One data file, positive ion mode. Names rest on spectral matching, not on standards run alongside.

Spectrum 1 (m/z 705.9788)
134.925(12) | 186.998(11) | 294.918(12) | 326.906(13) | 382.859(12) | 441.181(11) | 454.077(11) | 471.881(9) | 518.003(10) | 541.020(11) | 554.776(11) | 572.390(12) | 582.014(9) | 585.709(10) | 602.019(52) (C17H22FKNO17S+ loss of C2O3S) | 603.024(16) | 614.988(15) | 617.960(17) | 620.676(11) | 622.029(15) (C19H21KNO20+ loss of HFS2) | 640.843(12) | 640.969(11) | 644.013(34) | 644.992(14) | 668.006(11) | 669.687(10) | 685.974(23) (C19H21KNO20S2+ loss of HF) | 705.977(100) (precursor)
Result: C19H22FKNO20S2+ fits the precursor and fragments; [M+K]+ of C19H22FNO20S2. Structure not assigned. Retention time: 1.7 min.

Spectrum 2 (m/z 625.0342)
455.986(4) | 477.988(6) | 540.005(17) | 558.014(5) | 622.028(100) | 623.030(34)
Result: No confident match or formula. Retention time: 1.9 min.

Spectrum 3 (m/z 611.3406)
126.088(7) | 133.088(7) | 137.067(7) | 168.103(7) (C9H14NO2+) | 221.031(7) (C8H5N4O4+) | 224.128(7) (C12H18NO3+) | 231.106(10) | 289.158(7) (C21H21O+) | 301.152(19) | 329.151(9) | 330.156(7) (C15H24NO7+) | 331.163(9) | 331.216(7) (C23H27N2+) | 343.165(23) (C19H23N2O4+) | 344.172(56) (C16H26NO7+) | 345.171(11) | 363.072(6) | 461.483(8) | 468.248(100) (C26H34N3O5+ loss of C7H13NO2) | 469.099(10) | 469.254(44) | 470.253(13) | 486.265(12) (C31H36NO4+ loss of C2H11N3O3) | 490.859(7) | 593.333(56) (C33H45N4O6+ loss of H2O) | 594.335(32) | 594.416(8) | 598.952(7)
Result: C33H47N4O7+; most likely C33H46N4O7 as [M+H]+. No structure assigned. Likely class: Tetrapyrroles and derivatives. Retention time: 4.3 min.
Possible structures for C33H46N4O7 [M+H]+ (probability): 0.06 CCC1C(C=C2NC(Cc3[nH]c(CC4NC(=O)C(C(C)O)=C4C)c(C)c3CCC(=O)O)=C(CCC(=O)O)C2C)NC(=O)C1C; 0.06 CC=C1C(O)NC(Cc2[nH]c(C=c3[nH]c(=C(O)C4NC(=O)C(C)C4CC)c(C)c3CCC(=O)O)c(CCC(=O)O)c2C)C1C; 0.88 other

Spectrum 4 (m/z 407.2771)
131.085(20) (C10H11+) | 133.102(18) (C10H13+) | 143.084(19) | 145.102(16) (C11H13+) | 147.117(19) (C11H15+) | 157.101(24) (C12H13+) | 159.118(31) (C12H15+) | 161.132(33) (C12H17+) | 171.118(14) (C13H15+) | 173.134(20) (C13H17+) | 175.109(15) | 181.122(19) (C11H17O2+) | 185.137(14) | 197.131(28) (C15H17+) | 207.137(15) (C13H19O2+) | 211.148(20) (C16H19+ loss of C8H20O5) | 219.144(15) | 225.162(27) | 271.170(17) | 307.237(20) | 311.196(18) | 325.250(23) (C23H33O+ loss of CH6O4) | 335.235(54) (C24H31O+ loss of H8O4) | 343.265(21) (C23H35O2+ loss of CH2O2 + H2O) | 353.247(100) (C24H33O2+ loss of 3 H2O) | 354.250(20) | 371.257(62) (C24H35O3+ loss of 2 H2O) | 372.263(34)
Result: Ion formula C24H39O5+; adduct and structure open. Likely class: Steroids and steroid derivatives. Retention time: 4.8 min.

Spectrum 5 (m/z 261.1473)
91.056(20) | 105.070(85) (C8H9+ loss of C8H12O3) | 107.086(18) (C8H11+ loss of C8H10O3) | 109.061(22) | 119.086(100) (C9H11+ loss of C7H10O3) | 120.092(29) | 131.086(20) (C10H11+ loss of C6H10O3) | 142.080(21) | 143.085(20) (C11H11+ loss of C5H10O3) | 147.080(26) (C10H11O+ loss of C6H10O2) | 148.089(53) | 155.083(20) | 157.097(23) | 158.110(24) | 159.082(29) | 161.096(32) (C11H13O+ loss of C5H8O2) | 170.107(19) | 173.095(34) (C12H13O+ loss of C4H8O2) | 173.133(38) (C13H17+ loss of C3H4O3) | 182.112(20) | 184.122(18) | 185.098(18) | 186.102(81) | 199.111(36) (C14H15O+ loss of C2H6O2) | 200.117(21) | 201.128(31) (C14H17O+ loss of C2H4O2) | 225.125(18) | 243.138(25) (C16H19O2+ loss of H2O)
Result: Ion formula C16H21O3+; adduct and structure open. Retention time: 4.9 min.

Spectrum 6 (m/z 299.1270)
93.073(10) | 105.071(13) (C8H9+ loss of C10H10O4) | 107.049(100) (C7H7O+ loss of C11H12O3) | 108.053(15) | 115.052(12) | 119.092(10) | 121.065(12) (C8H9O+ loss of C10H10O3) | 121.101(12) (C9H13+ loss of C9H6O4) | 122.069(14) | 129.068(11) (C10H9+ loss of C8H10O4) | 131.087(12) | 133.064(69) (C9H9O+ loss of C9H10O3) | 134.076(10) | 144.054(13) | 145.063(34) (C10H9O+ loss of C8H10O3) | 149.092(10) | 159.081(15) (C11H11O+ loss of C7H8O3) | 167.087(12) (C13H11+ loss of C5H8O4) | 202.098(10) | 216.146(12) | 217.109(10) | 219.072(11) | 220.086(11) | 233.097(13) (C17H13O+ loss of CH6O3) | 238.148(11) | 245.095(21) (C18H13O+ loss of 3 H2O) | 248.083(23) | 263.106(11) (C18H15O2+ loss of 2 H2O)
Result: Ion formula C18H19O4+; adduct and structure open. Retention time: 4.9 min.
Possible structures for C18H18O4 [M+H]+ (probability): 0.07 Enterolactone, O=C1OCC(Cc2cccc(O)c2)C1Cc1cccc(O)c1; 0.04 3,4-bis[(4-hydroxyphenyl)methyl]oxolan-2-one, O=C1OCC(Cc2ccc(O)cc2)C1Cc1ccc(O)cc1; 0.89 other

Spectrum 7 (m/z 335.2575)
81.069(18) | 95.084(29) | 105.070(36) (C8H9+) | 107.084(64) (C8H11+) | 109.101(32) (C8H13+) | 119.086(39) (C9H11+) | 121.101(32) (C9H13+) | 133.102(37) (C10H13+) | 135.119(57) | 145.100(49) (C11H13+ loss of C10H22O3) | 147.117(100) (C11H15+ loss of C10H20O3) | 149.133(51) (C11H17+ loss of C10H18O3) | 159.117(66) (C12H15+ loss of C9H20O3) | 161.133(47) (C12H17+ loss of C9H18O3) | 167.114(19) | 173.133(34) (C13H17+ loss of C8H18O3) | 175.108(18) | 185.132(31) | 187.148(26) (C14H19+ loss of C7H16O3) | 189.126(21) (C13H17O+ loss of C8H18O2) | 199.146(31) | 211.148(30) | 255.209(32) (C19H27+ loss of C2H8O3) | 271.205(18) | 281.225(54) (C21H29+ loss of 3 H2O) | 282.227(19) | 299.236(42) (C21H31O+ loss of 2 H2O) | 317.247(18) (C21H33O2+ loss of H2O)
Result: [M+H]+ of C21H34O3. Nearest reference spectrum 11-Keto-pregnanediol, CC(O)C1CCC2C3CCC4CC(O)CCC4(C)C3C(=O)CC12C; the fit is partial, so an isomer is as likely. Class: Lipids and lipid-like molecules / Steroids and steroid derivatives. Retention time: 5.5 min.

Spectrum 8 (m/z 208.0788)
136.021(7) (C7H6NS+ loss of C4H8O) | 137.028(3) | 138.032(4) | 147.983(3) | 148.086(3) | 149.093(4) | 152.016(5) (C7H6NOS+ loss of C4H8) | 165.024(81) | 165.995(5) | 166.025(10) | 167.018(4) | 178.031(37) (C9H8NOS+ loss of C2H6) | 179.035(10) | 192.047(18) (C10H10NOS+ loss of CH4) | 193.054(25) | 194.062(5) (C10H12NOS+ loss of CH2) | 197.010(4) | 208.078(100) (precursor)
Result: C11H14NOS+; most likely C11H13NOS as [M+H]+. No structure assigned. Retention time: 5.5 min.

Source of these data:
Organisms in the study include: Homo sapiens, Rattus norvegicus
Acquired on: maXis
Preparation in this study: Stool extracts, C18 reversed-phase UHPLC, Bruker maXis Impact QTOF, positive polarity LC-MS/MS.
Material: stool
Method: C18 RP-UHPLC, positive mode, Bruker maXis Impact
Data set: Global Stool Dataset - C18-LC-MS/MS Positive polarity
